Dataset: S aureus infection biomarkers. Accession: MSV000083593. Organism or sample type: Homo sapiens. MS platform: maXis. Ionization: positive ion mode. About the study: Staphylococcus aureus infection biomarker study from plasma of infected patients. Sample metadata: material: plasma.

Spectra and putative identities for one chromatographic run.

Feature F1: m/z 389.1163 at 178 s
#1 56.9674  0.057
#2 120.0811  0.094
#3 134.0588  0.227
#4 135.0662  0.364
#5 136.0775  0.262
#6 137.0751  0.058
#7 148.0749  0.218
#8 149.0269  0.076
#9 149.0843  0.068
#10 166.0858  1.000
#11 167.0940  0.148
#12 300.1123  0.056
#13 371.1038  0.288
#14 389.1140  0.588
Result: Likely formula C19H20N2O5S ([M+H]+, ion C19H21N2O5S+). Likely class: Phenol ethers.
Peak assignments: 389.1140 C19H21N2O5S+ (precursor); 371.1038 C19H19N2O4S+ (H2O lost); 167.0940 C9H13NO2+•; 166.0858 C9H12NO2+; 149.0269 C5H9O3S+; 148.0749 C9H10NO+; 134.0588 C8H8NO+; 120.0811 C8H10N+
Possible structures for C19H20N2O5S [M+H]+ (probability): O=C1NC(=O)C(Cc2ccc(OCCc3ccc(C(O)CO)cn3)cc2)S1 (in silico) (11%); CC(O)c1ccc(C(O)COc2ccc(CC3SC(=O)NC3=O)cc2)nc1 (10%); O=C1NC(=O)C(Cc2ccc(OCC(O)c3ccc(CCO)cn3)cc2)S1 (in silico) (5%); not listed (74%)

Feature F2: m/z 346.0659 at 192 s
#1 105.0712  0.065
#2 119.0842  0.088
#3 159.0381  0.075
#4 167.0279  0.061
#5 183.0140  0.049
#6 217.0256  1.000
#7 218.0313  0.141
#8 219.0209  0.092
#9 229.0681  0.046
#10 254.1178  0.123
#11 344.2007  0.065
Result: The ion is best explained as C16H13FN3O3S+.
Peak assignments: 229.0681 C14H13OS+; 219.0209 C10H7N2O2S+; 159.0381 C6H8FN2S+

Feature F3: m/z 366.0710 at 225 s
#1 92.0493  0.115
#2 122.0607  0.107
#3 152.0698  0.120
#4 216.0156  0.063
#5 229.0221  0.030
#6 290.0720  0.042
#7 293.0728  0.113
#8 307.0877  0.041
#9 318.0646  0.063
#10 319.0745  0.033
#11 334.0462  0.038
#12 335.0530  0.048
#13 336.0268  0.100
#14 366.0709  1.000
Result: The ion is C16H14F2N3O3S+. Likely class: Benzimidazoles.
Peak assignments: 366.0709 C16H14F2N3O3S+ (precursor); 335.0530 C15H11F2N3O2S+•; 334.0462 C15H10F2N3O2S+ (CH4O lost); 319.0745 C15H11F2N3O3+•; 307.0877 C15H13F2N2O3+ (CHNS lost); 290.0720 C14H10F2N3O2+ (C2H4OS lost); 152.0698 C8H10NO2+

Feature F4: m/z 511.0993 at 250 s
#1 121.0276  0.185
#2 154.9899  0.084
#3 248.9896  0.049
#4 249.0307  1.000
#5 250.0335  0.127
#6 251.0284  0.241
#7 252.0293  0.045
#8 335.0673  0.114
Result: Likely formula C23H23ClO11 ([M+H]+, ion C23H24ClO11+).
Peak assignments: 335.0673 C17H16ClO5+; 249.0307 C13H10ClO3+; 154.9899 C7H4ClO2+; 121.0276 C7H5O2+

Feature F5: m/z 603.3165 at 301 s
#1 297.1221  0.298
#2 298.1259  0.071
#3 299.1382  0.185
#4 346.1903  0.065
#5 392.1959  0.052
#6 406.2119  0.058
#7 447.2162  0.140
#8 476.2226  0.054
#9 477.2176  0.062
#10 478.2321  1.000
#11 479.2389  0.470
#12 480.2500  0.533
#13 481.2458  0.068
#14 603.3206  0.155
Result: Likely formula C34H42N4O6 ([M+H]+, ion C34H43N4O6+).
Peak assignments: 603.3206 C34H43N4O6+ (precursor); 479.2389 C29H35O6+; 478.2321 C27H32N3O5+; 477.2176 C31H29N2O3+; 476.2226 C32H30NO3+; 447.2162 C28H31O5+; 406.2119 C24H28N3O3+; 392.1959 C23H26N3O3+; 346.1903 C22H24N3O+; 299.1382 C17H19N2O3+; 297.1221 C17H17N2O3+

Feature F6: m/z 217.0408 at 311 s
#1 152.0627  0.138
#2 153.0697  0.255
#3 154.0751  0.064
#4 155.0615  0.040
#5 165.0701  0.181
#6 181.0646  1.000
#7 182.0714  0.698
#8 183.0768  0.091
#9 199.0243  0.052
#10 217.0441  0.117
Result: The ion is C13H10ClO+.
Peak assignments: 182.0714 C13H10O+•; 181.0646 C13H9O+ (HCl lost); 165.0701 C13H9+ (HClO lost); 153.0697 C12H9+ (CHClO lost)

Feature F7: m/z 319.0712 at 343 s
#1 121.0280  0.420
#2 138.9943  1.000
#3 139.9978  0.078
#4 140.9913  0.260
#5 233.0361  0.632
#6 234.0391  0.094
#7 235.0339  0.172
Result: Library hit: Fenofibric acid; C17H15ClO4; [M+H]+; CC(C)(Oc1ccc(C(=O)c2ccc(Cl)cc2)cc1)C(=O)O.
Peak assignments: 233.0361 C13H10ClO2+ (*Oc1ccc(C(=O)c2ccc(Cl)cc2)cc1); 138.9943 C7H4ClO+ (*C(=O)c1ccc(Cl)cc1); 121.0280 C7H5O2+

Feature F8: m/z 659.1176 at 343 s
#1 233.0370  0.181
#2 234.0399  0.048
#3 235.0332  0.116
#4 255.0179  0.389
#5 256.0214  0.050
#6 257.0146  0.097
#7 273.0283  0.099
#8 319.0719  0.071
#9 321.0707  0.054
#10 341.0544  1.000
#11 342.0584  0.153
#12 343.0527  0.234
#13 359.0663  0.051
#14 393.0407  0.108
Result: The ion is C34H30Cl2NaO8+. Likely class: Benzene and substituted derivatives.
Peak assignments: 235.0332 C7H13ClNaO5+

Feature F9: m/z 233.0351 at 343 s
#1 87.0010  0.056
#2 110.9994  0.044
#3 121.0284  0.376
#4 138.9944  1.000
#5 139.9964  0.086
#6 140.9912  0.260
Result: Likely formula C13H9ClO2 ([M+H]+, ion C13H10ClO2+). Likely class: Benzene and substituted derivatives.
Peak assignments: 138.9944 C7H4ClO+ (C6H6O lost); 121.0284 C7H5O2+; 110.9994 C6H4Cl+
Possible structures for C13H9ClO2 [M+H]+ (probability): 4-Chloro-4'-hydroxybenzophenone, O=C(c1ccc(O)cc1)c1ccc(Cl)cc1 (7%); (4-chlorophenyl)-(2-hydroxyphenyl)methanone, O=C(c1ccc(Cl)cc1)c1ccccc1O (4%); not listed (89%)

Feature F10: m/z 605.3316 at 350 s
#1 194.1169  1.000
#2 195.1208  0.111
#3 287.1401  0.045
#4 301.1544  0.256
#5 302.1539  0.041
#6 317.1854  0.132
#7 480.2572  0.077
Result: Likely formula C34H44N4O6 ([M+H]+, ion C34H45N4O6+). Likely class: Tetrapyrroles and derivatives.
Peak assignments: 317.1854 C18H25N2O3+; 302.1539 C21H20NO+; 301.1544 C17H21N2O3+; 194.1169 C11H16NO2+

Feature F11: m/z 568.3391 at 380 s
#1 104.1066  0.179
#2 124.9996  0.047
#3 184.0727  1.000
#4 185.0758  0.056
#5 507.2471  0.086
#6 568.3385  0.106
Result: Fragments are those of a lysophosphatidylcholine. Mass fits LPC 22:6, C30H50NO7P, as [M+H]+. Double-bond position and branching are not determined.
Peak assignments: 568.3385 C30H51NO7P+ (precursor); 184.0727 C5H15NO4P+; 124.9996 C2H6O4P+; 104.1066 C5H14NO+

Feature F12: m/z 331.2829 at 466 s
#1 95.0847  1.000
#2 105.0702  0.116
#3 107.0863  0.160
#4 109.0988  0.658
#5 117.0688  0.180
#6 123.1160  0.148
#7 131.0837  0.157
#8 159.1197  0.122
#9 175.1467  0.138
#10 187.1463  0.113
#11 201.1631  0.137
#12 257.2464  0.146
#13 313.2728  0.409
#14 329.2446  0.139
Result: The ion is C19H39O4+.
Peak assignments: 313.2728 C19H37O3+ (H2O lost); 257.2464 C16H33O2+ (C3H6O2 lost); 175.1467 C13H19+; 123.1160 C9H15+; 117.0688 C9H9+; 105.0702 C8H9+; 95.0847 C7H11+

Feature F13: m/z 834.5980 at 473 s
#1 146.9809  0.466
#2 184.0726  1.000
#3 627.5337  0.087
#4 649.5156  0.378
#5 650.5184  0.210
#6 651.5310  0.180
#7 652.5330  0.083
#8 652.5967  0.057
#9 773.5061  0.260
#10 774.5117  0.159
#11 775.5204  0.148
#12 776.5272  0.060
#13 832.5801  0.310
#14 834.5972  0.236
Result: [M+H]+ of PC 40:6, C48H84NO8P.
Peak assignments: 834.5972 C48H85NO8P+ (precursor); 775.5204 C45H76O8P+ (C3H9N lost); 627.5337 C41H71O4+; 184.0726 C5H15NO4P+

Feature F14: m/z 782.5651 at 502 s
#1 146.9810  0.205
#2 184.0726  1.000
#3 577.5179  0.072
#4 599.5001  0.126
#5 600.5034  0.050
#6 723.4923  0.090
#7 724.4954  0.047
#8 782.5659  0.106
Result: The ion is C42H82NNaO8P+. Likely class: Glycerophospholipids.
Peak assignments: 782.5659 C42H82NNaO8P+ (precursor); 723.4923 C39H73NaO8P+ (C3H9N lost); 146.9810 C2H5NaO4P+

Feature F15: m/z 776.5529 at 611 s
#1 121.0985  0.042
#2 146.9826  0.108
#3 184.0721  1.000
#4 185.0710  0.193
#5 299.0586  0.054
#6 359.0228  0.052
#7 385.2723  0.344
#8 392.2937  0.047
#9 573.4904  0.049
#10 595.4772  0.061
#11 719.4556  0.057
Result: Best ion formula, uncertain: C45H79NO7P+.
Peak assignments: 392.2937 C27H38NO+; 184.0721 C5H15NO4P+

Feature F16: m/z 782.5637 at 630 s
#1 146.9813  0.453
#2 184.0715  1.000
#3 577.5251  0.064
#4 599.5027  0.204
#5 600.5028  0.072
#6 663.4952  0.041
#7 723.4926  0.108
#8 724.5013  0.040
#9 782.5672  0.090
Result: The ion is C42H82NNaO8P+. Likely class: Glycerophospholipids.
Peak assignments: 782.5672 C42H82NNaO8P+ (precursor); 723.4926 C39H73NaO8P+ (C3H9N lost); 146.9813 C2H5NaO4P+
